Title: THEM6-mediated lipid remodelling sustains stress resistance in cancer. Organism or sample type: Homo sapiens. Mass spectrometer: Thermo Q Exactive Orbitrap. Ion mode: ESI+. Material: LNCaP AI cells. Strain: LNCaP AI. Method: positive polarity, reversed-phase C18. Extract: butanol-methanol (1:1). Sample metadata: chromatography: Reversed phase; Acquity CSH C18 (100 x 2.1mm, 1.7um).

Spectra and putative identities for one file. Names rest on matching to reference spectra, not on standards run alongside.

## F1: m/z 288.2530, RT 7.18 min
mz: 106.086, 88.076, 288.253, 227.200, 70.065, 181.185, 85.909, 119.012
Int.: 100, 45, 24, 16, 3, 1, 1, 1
label: C4H12NO2+, C4H10NO+, precursor, C14H27O2+ loss of C2H7NO, -, -, -, -
-> Lauryl diethanolamide, CCCCCCCCCCCC(=O)N(CCO)CCO or a close isomer (C16H33NO3, [M+H]+).
Chance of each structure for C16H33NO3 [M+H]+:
  Lauryl diethanolamide, CCCCCCCCCCCC(=O)N(CCO)CCO, p=0.16
  none of these, p=0.84

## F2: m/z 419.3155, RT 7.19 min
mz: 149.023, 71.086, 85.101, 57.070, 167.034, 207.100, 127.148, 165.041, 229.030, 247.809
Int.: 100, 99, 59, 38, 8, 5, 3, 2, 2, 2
label: C8H5O3+, C5H11+, C6H13+, C4H9+, C8H7O4+, -, -, -, -, -
-> Formula only (level 4): ion C26H43O4+; adduct uncertain.

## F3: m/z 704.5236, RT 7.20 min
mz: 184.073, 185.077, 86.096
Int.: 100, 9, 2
label: C5H15NO4P+, -, -
-> Lipid PC 30:1 (C38H74NO8P, [M+H]+); chains and positions are not fixed.

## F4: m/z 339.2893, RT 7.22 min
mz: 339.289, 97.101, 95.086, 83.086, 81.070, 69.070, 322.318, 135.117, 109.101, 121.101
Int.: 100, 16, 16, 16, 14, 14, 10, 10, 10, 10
label: precursor, C7H13+, C7H11+, C6H11+, C6H9+, C5H9+, -, C10H15+, C8H13+, C9H13+
-> Ion formula C21H39O3+; adduct and structure open. Class: Glycerolipids.

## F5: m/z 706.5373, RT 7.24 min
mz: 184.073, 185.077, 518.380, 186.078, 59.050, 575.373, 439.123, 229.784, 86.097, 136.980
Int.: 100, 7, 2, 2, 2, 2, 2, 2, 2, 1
label: C5H15NO4P+, -, -, -, -, -, -, -, -, -
-> [M+H]+ of PC 30:0, C38H76NO8P (rule-based lipid annotation).

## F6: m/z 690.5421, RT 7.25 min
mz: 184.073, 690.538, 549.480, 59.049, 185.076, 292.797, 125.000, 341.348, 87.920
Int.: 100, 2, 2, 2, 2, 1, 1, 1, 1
label: C5H15NO4P+, precursor, -, -, -, -, -, -, -
-> ether phosphatidylcholine; PC O-30:1; C38H76NO7P; [M+H]+.

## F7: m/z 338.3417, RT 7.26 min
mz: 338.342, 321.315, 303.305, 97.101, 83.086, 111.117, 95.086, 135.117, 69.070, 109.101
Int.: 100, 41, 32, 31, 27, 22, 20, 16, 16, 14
label: precursor, C22H41O+ loss of NH3, C22H39+ loss of H2O + NH3, C7H13+, C6H11+, C8H15+, C7H11+, C10H15+, C5H9+, C8H13+
-> FA 22:1 amide, C22H43NO, [M+H]+ (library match).

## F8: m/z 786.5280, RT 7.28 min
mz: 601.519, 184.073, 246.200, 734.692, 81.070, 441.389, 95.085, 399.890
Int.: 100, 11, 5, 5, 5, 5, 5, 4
label: C39H69O4+, -, -, -, C6H9+, -, C7H11+, -
-> Lipid: PS 36:3 (C42H76NO10P, [M+H]+).

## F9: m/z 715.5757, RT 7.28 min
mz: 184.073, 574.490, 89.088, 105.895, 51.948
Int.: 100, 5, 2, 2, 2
label: C5H15NO4P+, -, -, -, -
-> sphingomyelin; SM 35:2;O2; C40H79N2O6P; [M+H]+.

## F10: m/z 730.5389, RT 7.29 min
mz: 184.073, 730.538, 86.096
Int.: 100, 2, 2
label: C5H15NO4P+, precursor, -
-> Ion formula C40H77NO8P+; adduct and structure open. Class: Glycerophospholipids.

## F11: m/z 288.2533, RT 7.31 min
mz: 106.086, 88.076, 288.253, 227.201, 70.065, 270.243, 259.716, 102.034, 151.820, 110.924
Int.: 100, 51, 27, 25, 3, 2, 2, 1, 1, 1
label: C4H12NO2+, C4H10NO+, precursor, C14H27O2+ loss of C2H7NO, C4H8N+, C16H32NO2+ loss of H2O, -, -, -, -
-> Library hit: Lauryl diethanolamide; C16H33NO3; [M+H]+; CCCCCCCCCCCC(=O)N(CCO)CCO. The spectrum does not place double bonds or branches. (Lipids and lipid-like molecules > Fatty Acyls)

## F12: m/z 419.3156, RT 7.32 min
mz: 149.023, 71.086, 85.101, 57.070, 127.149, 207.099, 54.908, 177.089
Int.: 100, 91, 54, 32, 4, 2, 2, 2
label: C8H5O3+, C5H11+, C6H13+, C4H9+, C9H19+, -, -, -
-> The ion is best explained as C26H43O4+.

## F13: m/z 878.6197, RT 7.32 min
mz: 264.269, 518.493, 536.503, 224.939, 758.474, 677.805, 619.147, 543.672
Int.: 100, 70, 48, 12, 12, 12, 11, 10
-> Not annotated.

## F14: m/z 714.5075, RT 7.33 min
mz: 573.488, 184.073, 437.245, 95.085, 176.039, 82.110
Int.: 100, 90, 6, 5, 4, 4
label: C37H65O4+, C5H15NO4P+, -, C7H11+, -, -
-> Ion formula C39H73NO8P+; adduct and structure open. Class: Glycerophospholipids.

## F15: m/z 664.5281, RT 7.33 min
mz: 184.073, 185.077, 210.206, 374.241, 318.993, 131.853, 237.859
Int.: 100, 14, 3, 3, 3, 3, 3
label: C5H15NO4P+, -, -, -, -, -, -
-> Level 3: PC O-28:0 | C36H74NO7P | [M+H]+.

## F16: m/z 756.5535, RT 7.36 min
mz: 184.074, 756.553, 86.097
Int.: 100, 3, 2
label: C5H15NO4P+, precursor, -
-> Likely formula C42H78NO8P ([M+H]+, ion C42H79NO8P+). Class: Glycerophospholipids.

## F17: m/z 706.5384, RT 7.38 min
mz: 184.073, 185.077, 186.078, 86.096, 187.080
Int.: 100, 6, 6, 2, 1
label: C5H15NO4P+, -, -, -, -
-> Level 3: PC 30:0 | C38H76NO8P | [M+H]+.

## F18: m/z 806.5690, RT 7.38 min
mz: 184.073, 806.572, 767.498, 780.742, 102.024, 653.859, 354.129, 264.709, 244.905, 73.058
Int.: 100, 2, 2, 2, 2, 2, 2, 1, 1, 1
label: C5H15NO4P+, precursor, -, -, -, -, -, -, -, -
-> Lipid: PC 38:6 (C46H80NO8P, [M+H]+). Sum composition; the individual chains are not resolved.

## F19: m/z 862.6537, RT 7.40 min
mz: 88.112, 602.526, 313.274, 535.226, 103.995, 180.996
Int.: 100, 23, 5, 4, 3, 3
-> No confident match or formula.

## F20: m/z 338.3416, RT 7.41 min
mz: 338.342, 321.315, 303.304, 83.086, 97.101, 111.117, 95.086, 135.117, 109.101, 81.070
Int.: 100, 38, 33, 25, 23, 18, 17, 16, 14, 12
label: precursor, C22H41O+ loss of NH3, C22H39+ loss of H2O + NH3, C6H11+, C7H13+, C8H15+, C7H11+, C10H15+, C8H13+, C6H9+
-> Lipid FA 22:1 amide (C22H43NO, [M+H]+), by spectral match. Compound class: fatty acid amide.

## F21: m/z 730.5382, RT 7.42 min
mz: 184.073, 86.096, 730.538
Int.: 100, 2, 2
label: C5H15NO4P+, -, precursor
-> Ion formula C40H77NO8P+; adduct and structure open. Class: Glycerophospholipids.

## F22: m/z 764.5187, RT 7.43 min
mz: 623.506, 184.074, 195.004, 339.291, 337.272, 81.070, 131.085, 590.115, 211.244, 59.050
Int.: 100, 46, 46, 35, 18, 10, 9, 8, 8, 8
label: C37H70NO4P+•, C5H15NO4P+, -, C21H39O3+, -, C6H9+, C10H11+, -, -, C3H7O+
-> Ion formula C43H75NO8P+; adduct and structure open. Class: Glycerophospholipids.

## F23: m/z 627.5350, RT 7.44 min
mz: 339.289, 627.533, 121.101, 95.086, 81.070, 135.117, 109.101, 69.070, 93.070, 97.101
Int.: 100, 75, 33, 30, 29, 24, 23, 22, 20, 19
label: C21H39O3+, precursor, C9H13+, C7H11+, C6H9+, C10H15+, C8H13+, C5H9+, C7H9+, C7H13+
-> Likely formula C41H72O5 ([M+H-H2O]+, ion C41H71O4+). Class: Glycerolipids.

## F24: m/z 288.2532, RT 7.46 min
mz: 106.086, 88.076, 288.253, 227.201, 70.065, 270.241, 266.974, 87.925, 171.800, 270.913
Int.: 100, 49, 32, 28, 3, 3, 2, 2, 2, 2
label: C4H12NO2+, C4H10NO+, precursor, C14H27O2+ loss of C2H7NO, C4H8N+, -, -, -, -, -
-> C16H33NO3, seen as [M+H]+. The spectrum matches Lauryl diethanolamide, CCCCCCCCCCCC(=O)N(CCO)CCO (MSI level 2). Branching and double-bond position are not determined by this spectrum.

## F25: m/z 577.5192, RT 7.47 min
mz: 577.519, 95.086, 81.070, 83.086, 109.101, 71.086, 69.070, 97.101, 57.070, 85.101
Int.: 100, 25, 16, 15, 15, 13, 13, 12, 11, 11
label: precursor, C7H11+, C6H9+, C6H11+, C8H13+, C5H11+, C5H9+, C7H13+, C4H9+, C6H13+
-> Ion formula C37H69O4+; adduct and structure open. Class: Glycerolipids.

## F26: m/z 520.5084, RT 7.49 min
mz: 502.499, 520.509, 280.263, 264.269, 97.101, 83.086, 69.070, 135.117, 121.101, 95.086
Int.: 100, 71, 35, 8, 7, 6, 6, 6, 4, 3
label: C34H64NO+ loss of H2O, precursor, C18H34NO+, C18H34N+, C7H13+, C6H11+, C5H9+, C10H15+, -, -
-> Ion formula C34H66NO2+; adduct and structure open.

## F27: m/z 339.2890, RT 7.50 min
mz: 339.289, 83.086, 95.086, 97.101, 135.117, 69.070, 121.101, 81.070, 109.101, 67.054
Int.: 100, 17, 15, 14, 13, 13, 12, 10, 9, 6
label: precursor, C6H11+, C7H11+, C7H13+, C10H15+, C5H9+, C9H13+, C6H9+, C8H13+, C5H7+
-> Ion formula C21H39O3+; adduct and structure open. Class: Glycerolipids. Possibly formed in the source.

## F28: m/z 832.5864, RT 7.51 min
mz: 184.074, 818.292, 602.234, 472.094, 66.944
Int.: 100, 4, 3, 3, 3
label: C5H15NO4P+, -, -, -, -
-> phosphatidylcholine; PC 40:7; C48H82NO8P; [M+H]+.

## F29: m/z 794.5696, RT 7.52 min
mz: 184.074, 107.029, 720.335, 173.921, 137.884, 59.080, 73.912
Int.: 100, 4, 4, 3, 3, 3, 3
label: C5H15NO4P+, -, -, -, -, -, -
-> Ion formula C45H81NO8P+; adduct and structure open.

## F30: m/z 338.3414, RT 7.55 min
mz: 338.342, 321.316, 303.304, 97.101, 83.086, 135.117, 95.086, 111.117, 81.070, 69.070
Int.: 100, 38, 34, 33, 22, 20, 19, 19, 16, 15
label: precursor, C22H41O+ loss of NH3, C22H39+ loss of H2O + NH3, C7H13+, C6H11+, C10H15+, C7H11+, C8H15+, C6H9+, C5H9+
-> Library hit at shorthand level: FA 22:1 amide | C22H43NO | [M+H]+. (fatty acid amide)

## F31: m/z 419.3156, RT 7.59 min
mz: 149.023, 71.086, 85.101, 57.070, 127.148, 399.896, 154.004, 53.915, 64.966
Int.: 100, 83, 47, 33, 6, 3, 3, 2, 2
label: C8H5O3+, C5H11+, C6H13+, C4H9+, C9H19+, -, -, -, -
-> Level 4: C26H43O4+.

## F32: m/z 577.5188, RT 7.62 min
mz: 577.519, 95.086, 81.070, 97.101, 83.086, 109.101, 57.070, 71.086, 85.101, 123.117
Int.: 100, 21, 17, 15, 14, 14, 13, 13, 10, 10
label: precursor, C7H11+, C6H9+, C7H13+, C6H11+, C8H13+, C4H9+, C5H11+, C6H13+, C9H15+
-> Ion formula C37H69O4+; adduct and structure open. Class: Glycerolipids.

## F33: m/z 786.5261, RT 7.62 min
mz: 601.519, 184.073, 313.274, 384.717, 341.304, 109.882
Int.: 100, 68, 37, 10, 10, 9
label: C39H69O4+, -, C19H37O3+, -, C21H41O3+, -
-> Level 3: PS 36:3 | C42H76NO10P | [M+H]+.

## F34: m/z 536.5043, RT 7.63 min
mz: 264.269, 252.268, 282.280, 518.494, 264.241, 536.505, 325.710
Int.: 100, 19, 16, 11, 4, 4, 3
label: C18H34N+, C17H34N+, C18H36NO+, C34H64NO2+ loss of H2O, -, precursor, -
-> Fragments are those of a ceramide. Mass fits Cer 18:1;O2/16:1, C34H65NO3, as [M+H]+.

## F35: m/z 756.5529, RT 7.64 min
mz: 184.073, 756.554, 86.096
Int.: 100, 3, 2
label: C5H15NO4P+, precursor, -
-> Likely formula C42H78NO8P ([M+H]+, ion C42H79NO8P+). Class: Glycerophospholipids.

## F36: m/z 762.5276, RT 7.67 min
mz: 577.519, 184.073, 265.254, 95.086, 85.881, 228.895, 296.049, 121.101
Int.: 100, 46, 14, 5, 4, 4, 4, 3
label: C37H69O4+, -, C18H33O+, C7H11+, -, -, -, -
-> phosphatidylserine; PS 34:1; C40H76NO10P; [M+H]+.

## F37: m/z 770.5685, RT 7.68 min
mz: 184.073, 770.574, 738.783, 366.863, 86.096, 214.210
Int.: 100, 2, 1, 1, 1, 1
label: C5H15NO4P+, precursor, -, -, -, -
-> Ion formula C43H81NO8P+; adduct and structure open.

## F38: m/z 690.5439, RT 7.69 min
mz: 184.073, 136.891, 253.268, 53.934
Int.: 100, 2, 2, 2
label: C5H15NO4P+, -, -, -
-> Lipid PC O-30:1 (C38H76NO7P, [M+H]+); chains and positions are not fixed.
